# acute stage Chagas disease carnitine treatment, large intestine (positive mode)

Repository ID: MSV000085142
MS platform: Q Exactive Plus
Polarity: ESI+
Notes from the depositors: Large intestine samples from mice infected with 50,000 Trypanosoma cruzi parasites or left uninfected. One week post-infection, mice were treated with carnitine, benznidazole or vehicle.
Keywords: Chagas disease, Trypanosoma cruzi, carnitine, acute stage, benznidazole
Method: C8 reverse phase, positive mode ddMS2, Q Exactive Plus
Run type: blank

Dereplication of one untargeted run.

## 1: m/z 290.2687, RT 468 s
56.0502 9 <C3H6N+> / 57.0706 6 <C4H9+> / 58.0658 6 <C3H8N+> / 60.0449 1 / 71.0859 3 <C5H11+> / 74.0605 6 <C3H8NO+> / 86.0601 1 / 88.0760 31 <C4H10NO+> / 118.0863 5 <C5H12NO2+> / 122.0812 5 <C4H12NO3+> / 242.2472 34 <C15H32NO+> / 272.2576 1 / 290.2681 100 <precursor>
Call: Composition C16H36NO3+; not identified further. Confidence 0.99.

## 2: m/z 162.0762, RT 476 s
56.0501 37 <C3H6N+> / 56.9653 10 / 72.0450 11 <C3H6NO+> / 74.0606 67 <C3H8NO+> / 84.0447 100 <C4H6NO+> / 84.9599 28 / 99.0446 11 <C5H7O2+> / 100.0759 33 <C5H10NO+> / 102.0549 57 <C4H8NO2+> / 103.0392 9 <C4H7O3+> / 106.0654 15 / 106.0727 7 / 116.0525 9 / 116.0704 65 <C5H10NO2+> / 120.0655 30 <C4H10NO3+> / 130.0503 9 <C5H8NO3+> / 134.0597 38 / 162.0768 16 <precursor>
Call: C6H12NO4+; most likely C6H11NO4 as [M+H]+. No structure assigned. Likely class: Carboxylic acids and derivatives. Confidence 0.94.
Candidates for C6H11NO4 [M+H]+, with the chance of each: Glutamic acid gamma methyl ester, COC(=O)CCC(N)C(=O)O 7% | N-acetyl-threonine, CC(=O)NC(C(=O)O)C(C)O 5% | O-acetyl-threonine, CC(=O)OC(C)C(N)C(=O)O 5% | not listed 83%

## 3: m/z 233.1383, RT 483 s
56.9652 3 / 62.9826 3 / 69.0340 13 <C4H5O+> / 81.0339 3 / 81.0702 5 <C6H9+> / 85.1015 4 / 87.0444 100 <C4H7O2+> / 93.0701 4 / 95.0856 3 / 105.0547 13 <C4H9O3+> / 105.0702 5 <C8H9+> / 117.0695 3 / 129.0914 3 / 135.1168 5 <C10H15+> / 202.0160 3
Call: C11H21O5+; most likely C11H20O5 as [M+H]+. No structure assigned. Confidence 0.81.
Candidates for C11H20O5 [M+H]+, with the chance of each: CC(O)CC(=O)OC(C)CC(=O)OC(C)C (in silico) 10% | not listed 90%

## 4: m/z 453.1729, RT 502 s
53.9529 1 / 69.9258 5 / 69.9300 4 / 100.1123 2 / 195.0625 18 <C8H12NaO4+> / 281.0992 23 <C12H18NaO6+> / 307.2363 2 / 367.1354 8 <C16H24NaO8+> / 453.1721 100 <precursor>
Call: C20H30NaO10+; most likely C20H30O10 as [M+Na]+. No structure assigned. Confidence 0.96.
Candidates for C20H30O10 [M+Na]+, with the chance of each: CC1CC(=O)OC(C)CC(=O)OC(C)CC(=O)OC(C)CC(=O)OC(C)CC(=O)O1 51% | CCC1OC(=O)C(CC)OC(=O)C(CC)OC(=O)C(CC)OC(=O)C(CC)OC1=O 4% | not listed 45%

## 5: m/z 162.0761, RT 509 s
56.0501 38 <C3H6N+> / 56.9655 10 / 70.0659 8 <C4H8N+> / 72.0813 7 <C4H10N+> / 74.0606 55 <C3H8NO+> / 79.0546 8 / 84.0447 100 <C4H6NO+> / 84.9602 11 / 98.0603 11 <C5H8NO+> / 100.0760 13 <C5H10NO+> / 101.0597 7 <C5H9O2+> / 102.0552 66 <C4H8NO2+> / 116.0706 61 <C5H10NO2+> / 120.0656 11 <C4H10NO3+> / 130.0485 7 / 134.0602 33 / 144.0654 13 <C6H10NO3+> / 162.0763 32 <precursor>
Call: C6H12NO4+; most likely C6H11NO4 as [M+H]+. No structure assigned. Likely class: Carboxylic acids and derivatives. Confidence 0.96.
Candidates for C6H11NO4 [M+H]+, with the chance of each: Glutamic acid gamma methyl ester, COC(=O)CCC(N)C(=O)O 7% | N-acetyl-threonine, CC(=O)NC(C(=O)O)C(C)O 5% | O-acetyl-threonine, CC(=O)OC(C)C(N)C(=O)O 5% | not listed 83%

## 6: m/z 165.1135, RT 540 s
59.0610 20 <C2H7N2+> / 67.0547 27 <C5H7+> / 81.0703 33 <C6H9+> / 83.0608 66 <C4H7N2+> / 91.0545 30 / 95.0857 26 / 105.0700 24 / 107.0604 100 <C6H7N2+> / 109.1012 27 / 119.0857 34 / 120.0807 21 / 123.0806 20 / 124.0870 59 <C6H10N3+> / 137.0959 21 / 142.0254 23 / 148.0755 10 / 148.0863 80 <C8H10N3+> / 165.1133 78 <precursor>
Call: Composition C8H13N4+; not identified further. Confidence 1.00.

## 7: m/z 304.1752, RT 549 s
55.0548 3 / 69.0339 10 <C4H5O+> / 91.0541 2 / 113.0598 100 <C6H9O2+> / 128.0816 2 / 215.1279 14 <C11H19O4+>
Call: Composition C14H26NO6+; not identified further. Likely class: Carboxylic acids and derivatives. Confidence 1.00.

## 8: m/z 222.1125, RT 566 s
58.0658 50 <C3H8N+> / 59.0735 6 / 60.0815 3 <C3H10N+> / 90.0913 3 <C4H12NO+> / 91.0546 40 <C7H7+> / 107.0493 4 <C7H7O+> / 118.0412 15 <C8H6O+•> / 119.0492 41 <C8H7O+> / 119.0853 3 <C9H11+> / 135.0437 30 <C8H7O2+> / 145.0646 4 <C10H9O+> / 151.0617 3 / 163.0388 17 <C9H7O3+> / 163.0750 3 <C10H11O2+> / 178.1219 33 <C11H16NO+> / 198.7612 3 / 204.1381 4 / 222.1112 100 <precursor>
Call: Composition C12H16NO3+; not identified further. Confidence 1.00.
